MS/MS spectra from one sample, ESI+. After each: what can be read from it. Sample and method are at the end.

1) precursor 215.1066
(129.070, 7.1)(C10H9+)  (141.070, 7.6)(C11H9+)  (154.078, 22.5)(C12H10+•)  (157.101, 6.5)  (159.117, 9.0)  (169.101, 16.4)(C13H13+)  (171.117, 10.0)  (197.096, 100.0)(C14H13O+)  (198.099, 16.8)  (215.106, 20.2)(C14H15O2+ (precursor)).
Assignment: Composition C14H15O2+; not identified further. Estimated probability 0.99. Observed at 4.9 min.

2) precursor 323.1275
(74.097, 56.6)  (137.060, 28.9)(C8H9O2+)  (219.174, 46.5)  (231.081, 31.3)(C17H11O+)  (263.106, 38.6)  (276.078, 33.5)(C18H12O3+•)  (277.085, 27.8)  (291.101, 100.0)(C19H15O3+)  (292.107, 39.9)  (323.127, 90.1)(C20H19O4+ (precursor)).
Assignment: Composition C20H19O4+; not identified further. Estimated probability 0.97. Observed at 4.9 min.
Candidates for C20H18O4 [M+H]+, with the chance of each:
- 4''-Deoxyterphenyllin, COc1cc(-c2ccccc2)c(OC)c(O)c1-c1ccc(O)cc1 (7%)
- 3-(4-hydroxyphenyl)-2,5-dimethoxy-6-phenylphenol, COc1cc(-c2ccc(O)cc2)c(OC)c(O)c1-c1ccccc1 (5%)
- not listed (88%)

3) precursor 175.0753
(95.086, 11.9)  (105.070, 8.5)(C8H9+)  (115.054, 20.0)(C9H7+)  (117.070, 7.8)(C9H9+)  (119.086, 13.8)(C9H11+)  (133.101, 7.8)  (143.049, 9.6)(C10H7O+)  (159.117, 11.5)  (160.052, 48.6)(C10H8O2+•)  (175.075, 100.0)(C11H11O2+ (precursor)).
Assignment: Composition C11H11O2+; not identified further. Estimated probability 1.00. Observed at 4.9 min.

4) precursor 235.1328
(93.070, 23.3)(C7H9+)  (95.086, 28.7)(C7H11+)  (105.070, 30.8)(C8H9+)  (107.086, 30.2)(C8H11+)  (119.086, 34.9)(C9H11+)  (123.044, 87.7)(C7H7O2+)  (133.101, 26.6)  (161.132, 28.6)(C12H17+)  (189.127, 100.0)(C13H17O+)  (235.132, 26.0)(C14H19O3+ (precursor)).
Assignment: Composition C14H19O3+; not identified further. Estimated probability 1.00. Observed at 4.9 min.

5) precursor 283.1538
(81.070, 37.2)(C6H9+)  (95.086, 41.2)(C7H11+)  (105.070, 38.3)(C8H9+)  (109.101, 40.2)(C8H13+)  (147.080, 100.0)  (161.060, 46.2)  (201.127, 68.4)(C14H17O+)  (225.127, 46.3)  (227.106, 51.8)  (229.122, 48.0)(C15H17O2+).
Assignment: Ion C15H23O5+, likely [M+H]+ of C15H22O5; structure open. Estimated probability 0.99. Observed at 5.0 min.

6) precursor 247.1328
(105.070, 43.0)(C8H9+)  (119.086, 50.7)(C9H11+)  (131.086, 38.1)  (145.101, 43.5)  (159.117, 49.4)  (173.132, 49.6)  (201.127, 100.0)(C14H17O+)  (203.143, 45.3)(C14H19O+)  (229.122, 50.8)(C15H17O2+)  (247.132, 80.5)(C15H19O3+ (precursor)).
Assignment: Composition C15H19O3+; not identified further. Estimated probability 1.00. Observed at 5.0 min.

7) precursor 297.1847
(59.050, 46.2)(C3H7O+)  (107.086, 56.6)(C8H11+)  (131.085, 61.6)  (133.101, 37.1)  (197.132, 41.7)(C15H17+)  (199.148, 61.0)(C15H19+)  (209.132, 91.6)(C16H17+)  (217.158, 100.0)(C15H21O+)  (251.179, 64.9)(C19H23+)  (253.194, 65.8)(C19H25+).
Assignment: Composition C20H25O2+; not identified further. Estimated probability 1.00. Observed at 5.0 min.

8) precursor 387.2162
(74.097, 89.5)  (81.070, 23.1)(C6H9+)  (109.065, 23.4)(C7H9O+)  (203.106, 32.3)(C13H15O2+)  (225.127, 46.1)(C16H17O+)  (243.138, 27.5)(C16H19O2+)  (257.189, 32.8)(C18H25O+)  (267.174, 59.1)(C19H23O+)  (285.184, 100.0)(C19H25O2+)  (313.179, 25.5)(C20H25O3+).
Assignment: Composition C23H31O5+; not identified further. Estimated probability 1.00. Observed at 5.0 min.
Candidates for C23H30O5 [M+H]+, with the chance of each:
- COC(=O)C1(C)CCCC2(C)c3cc(OC(C)=O)c(C(C)C)cc3C(=O)CC12 (10%)
- not listed (90%)

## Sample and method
Source given for the study: environmental samples
Instrument: Q Exactive HF
Preparation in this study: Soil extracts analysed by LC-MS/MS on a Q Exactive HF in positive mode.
Run details: material: forest soil; method: positive mode LC-MS/MS, Q Exactive HF; setting: forest
Project: Tuebingen Forest Soil Meta-Metabolome
Keywords: Soil, Meta-Metabolome
